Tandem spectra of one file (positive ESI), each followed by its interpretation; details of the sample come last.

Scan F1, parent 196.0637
high [above 30% of base peak]: m/z 196.064 [precursor]
mid [10-30%]: m/z 100.076 [C5H10NO+]
low [below 10%]: m/z 58.065 [C3H8N+], 70.065 [C4H8N+], 73.029 [C3H5O2+], 74.060 [C3H8NO+], 82.065 [C5H8N+], 83.060, 84.081 [C5H10N+], 89.060 [C4H9O2+], 108.012 [C2H6NO2S+], 109.076, 113.964, 114.091 [C6H12NO+], 126.091, 131.974, 136.851, 137.049, 139.086, 149.961, 151.123, 152.037 [C4H10NO3S+], 153.102, 163.940, 167.972, 169.133, 172.978, 178.134
Annotation: Likely formula C6H13NO4S ([M+H]+, ion C6H14NO4S+). Confidence 0.95. Observed at 1.0 min.
Candidates for C6H13NO4S [M+H]+, with the chance of each: 0.43 MES, O=S(=O)(O)CCN1CCOCC1 | 0.57 none of these

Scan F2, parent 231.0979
high [above 30% of base peak]: m/z 168.065 [C8H10NO3+], 185.092 [C8H13N2O3+]
mid [10-30%]: m/z 108.045 [C6H6NO+], 195.076 [C9H11N2O3+], 231.098 [precursor]
low [below 10%]: m/z 84.081 [C5H10N+], 122.060, 126.091, 130.086 [C6H12NO2+], 140.071 [C7H10NO2+], 149.071 [C8H9N2O+], 150.055 [C8H8NO2+], 153.066, 167.082 [C8H11N2O2+], 172.097, 177.066 [C9H9N2O2+], 213.087, 213.132
Annotation: Likely formula C9H14N2O5 ([M+H]+, ion C9H15N2O5+). Class: Carboxylic acids and derivatives. Confidence 0.75. Observed at 1.0 min.

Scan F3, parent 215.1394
high [above 30% of base peak]: m/z 155.118 [C8H15N2O+], 215.140 [precursor]
mid [10-30%]: m/z 86.060 [C4H8NO+], 100.076 [C5H10NO+]
low [below 10%]: m/z 58.065 [C3H8N+], 70.065 [C4H8N+], 71.049 [C4H7O+], 84.081 [C5H10N+], 95.085 [C7H11+], 98.060 [C5H8NO+], 112.075 [C6H10NO+], 112.087, 116.107 [C6H14NO+], 119.086 [C9H11+], 123.117 [C9H15+], 126.091 [C7H12NO+], 130.085, 133.100, 142.086 [C7H12NO2+], 153.102 [C8H13N2O+], 156.101 [C8H14NO2+], 157.123, 159.030, 169.096 [C8H13N2O2+], 170.080, 197.091, 197.128 [C10H17N2O2+], 198.112 [C10H16NO3+]
Annotation: Likely formula C10H18N2O3 ([M+H]+, ion C10H19N2O3+). Confidence 0.88. Observed at 1.1 min.
Candidates for C10H18N2O3 [M+H]+, with the chance of each: 0.12 H-Pro-Val-OH, CC(C)C(NC(=O)C1CCCN1)C(=O)O | 0.88 none of these

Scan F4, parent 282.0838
high [above 30% of base peak]: m/z 97.029 [C5H5O2+], 282.083 [precursor]
mid [10-30%]: m/z 168.052 [C5H6N5O2+], 179.081 [C9H11N2O2+]
low [below 10%]: m/z 55.018, 69.034, 115.039 [C5H7O3+], 238.155
Annotation: Likely formula C10H11N5O5 ([M+H]+, ion C10H12N5O5+). Confidence 0.89. Observed at 1.2 min.
Candidates, with the chance of each: 0.17 Nc1nc2c(nc3n2C2OC(CO3)C(O)C2O)c(=O)[nH]1 as [M+H]+ | 0.14 8-hydroxyguanosine, Nc1nc2c([nH]c(=O)n2C2OC(CO)C(O)C2O)c(=O)[nH]1 as [M+H-H2O]+ | 0.69 none of these

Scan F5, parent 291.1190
high [above 30% of base peak]: m/z 102.055 [C4H8NO2+], 116.071 [C5H10NO2+], 148.060 [C5H10NO4+]
mid [10-30%]: m/z 84.045 [C4H6NO+], 130.050 [C5H8NO3+], 144.066 [C6H10NO3+]
low [below 10%]: m/z 219.098
Annotation: Ion formula C11H19N2O7+; adduct and structure open. Class: Carboxylic acids and derivatives. Confidence 1.00. Observed at 1.2 min.

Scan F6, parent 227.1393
high [above 30% of base peak]: m/z 227.139 [precursor]
mid [10-30%]: m/z 84.081 [C5H10N+], 181.133 [C10H17N2O+]
low [below 10%]: m/z 70.065 [C4H8N+], 85.065 [C5H9O+], 86.060 [C4H8NO+], 97.065 [C6H9O+], 99.044 [C5H7O2+], 100.076 [C5H10NO+], 107.086 [C8H11+], 109.065 [C7H9O+], 109.101 [C8H13+], 111.044 [C6H7O2+], 121.065 [C8H9O+], 123.081 [C8H11O+], 124.076 [C7H10NO+], 155.081 [C7H11N2O2+], 155.117 [C8H15N2O+], 161.970, 167.082 [C8H11N2O2+], 168.065 [C8H10NO3+], 169.133 [C9H17N2O+], 182.081 [C9H12NO3+], 209.059, 209.094, 209.129 [C11H17N2O2+], 210.033, 210.076
Annotation: Ion formula C11H19N2O3+; adduct and structure open. Confidence 0.98. Observed at 1.2 min.

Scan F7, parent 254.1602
high [above 30% of base peak]: m/z 85.029 [C4H5O2+], 87.044 [C4H7O2+], 161.081 [C7H13O4+], 163.096 [C7H15O4+], 209.102 [C8H17O6+]
mid [10-30%]: m/z 59.049 [C3H7O+], 89.060 [C4H9O2+], 103.039 [C4H7O3+], 131.070 [C6H11O3+], 191.091 [C8H15O5+], 219.123 [C10H19O5+], 254.158 [precursor]
low [below 10%]: m/z 71.049, 77.060 [C3H9O2+], 83.049, 85.065 [C5H9O+], 99.044 [C5H7O2+], 103.076 [C5H11O2+], 107.071 [C4H11O3+], 111.045 [C6H7O2+], 129.054 [C6H9O3+], 133.065, 143.070 [C7H11O3+], 165.054, 195.063, 208.060, 219.050, 237.134 [C10H21O6+]
Annotation: Ion formula C10H24NO6+; adduct and structure open. Confidence 0.99. Observed at 2.3 min.

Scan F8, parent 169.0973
high [above 30% of base peak]: m/z 169.097 [precursor]
mid [10-30%]: m/z 113.071 [C5H9N2O+], 152.094 [C8H12N2O+•]
low [below 10%]: m/z 57.034 [C3H5O+], 71.060 [C3H7N2+], 81.070 [C6H9+], 83.049, 86.060 [C4H8NO+], 93.070 [C7H9+], 95.086, 96.045 [C5H6NO+], 107.086, 109.065 [C7H9O+], 111.044 [C6H7O2+], 123.080, 123.117, 126.091, 127.087, 128.019, 137.070, 151.075, 151.087 [C8H11N2O+], 155.081 [C7H11N2O2+]
Annotation: Likely formula C8H12N2O2 ([M+H]+, ion C8H13N2O2+). Confidence 0.87. Observed at 2.3 min.

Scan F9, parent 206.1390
high [above 30% of base peak]: m/z 76.076 [C3H10NO+], 188.128 [C9H18NO3+], 206.138 [precursor]
mid [10-30%]: m/z 58.065 [C3H8N+], 102.055 [C4H8NO2+ (piece *C(=O)NCCCO)], 170.117 [C9H16NO2+]
low [below 10%]: m/z 60.081, 69.070 [C5H9+], 74.024 [C2H4NO2+], 83.049 [C5H7O+], 85.065 [C5H9O+], 95.049 [C6H7O+], 103.076 [C5H11O2+ (piece *C(O)C(C)(C)CO)], 113.060 [C6H9O2+], 125.060, 129.055, 147.081, 153.055, 165.031, 171.065, 188.083, 189.076
Annotation: [M+H]+ of Dexpanthenol (C9H19NO4); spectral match. CC(C)(CO)C(O)C(=O)NCCCO. (Fatty Acyls). Observed at 2.3 min.

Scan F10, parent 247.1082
high [above 30% of base peak]: m/z 203.118 [C12H15N2O+], 247.108 [precursor]
mid [10-30%]: m/z 188.094 [C11H12N2O+•]
low [below 10%]: m/z 146.084 [C9H10N2+•], 159.091, 160.099, 173.107, 175.123 [C11H15N2+]
Annotation: Likely formula C13H14N2O3 ([M+H]+, ion C13H15N2O3+). Confidence 0.97. Observed at 2.5 min.
Candidates for C13H14N2O3 [M+H]+, with the chance of each: 0.19 CCC1(O)C(=O)OCc2cn3cc(C)nc3cc21 (in silico) | 0.81 none of these

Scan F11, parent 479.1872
high [above 30% of base peak]: m/z 138.055 [C7H8NO2+], 168.066 [C8H10NO3+], 186.076 [C8H12NO4+], 204.087 [C8H14NO5+]
mid [10-30%]: m/z 126.055 [C6H8NO2+], 144.066 [C6H10NO3+], 276.109 [C11H18NO7+]
low [below 10%]: m/z 84.044 [C4H6NO+], 96.044, 98.060 [C5H8NO+]
Annotation: Ion formula C19H31N2O12+; adduct and structure open. Class: Organooxygen compounds. Confidence 1.00. Observed at 2.5 min.

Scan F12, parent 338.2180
high [above 30% of base peak]: m/z 115.076 [C6H11O2+]
mid [10-30%]: m/z 85.029 [C4H5O2+], 97.065 [C6H9O+], 233.057
low [below 10%]: m/z 57.034 [C3H5O+], 71.049, 75.044 [C3H7O2+], 83.049, 99.044, 101.060, 109.065, 133.086, 157.086, 161.081 [C7H13O4+], 175.097 [C8H15O4+], 206.139, 261.052, 279.062, 297.072
Annotation: Likely formula C15H28O7 ([M+NH4]+, ion C15H32NO7+). Confidence 0.96. Observed at 2.5 min.

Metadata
Organism listed for the study: Cyanobacteria
Instrument: Q Exactive
Preparation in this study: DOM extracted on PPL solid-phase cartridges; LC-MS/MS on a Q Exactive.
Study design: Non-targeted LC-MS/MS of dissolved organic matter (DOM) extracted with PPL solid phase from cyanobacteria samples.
Extract: PPL solid phase extraction
Material: dissolved organic matter PPL extract
Dataset: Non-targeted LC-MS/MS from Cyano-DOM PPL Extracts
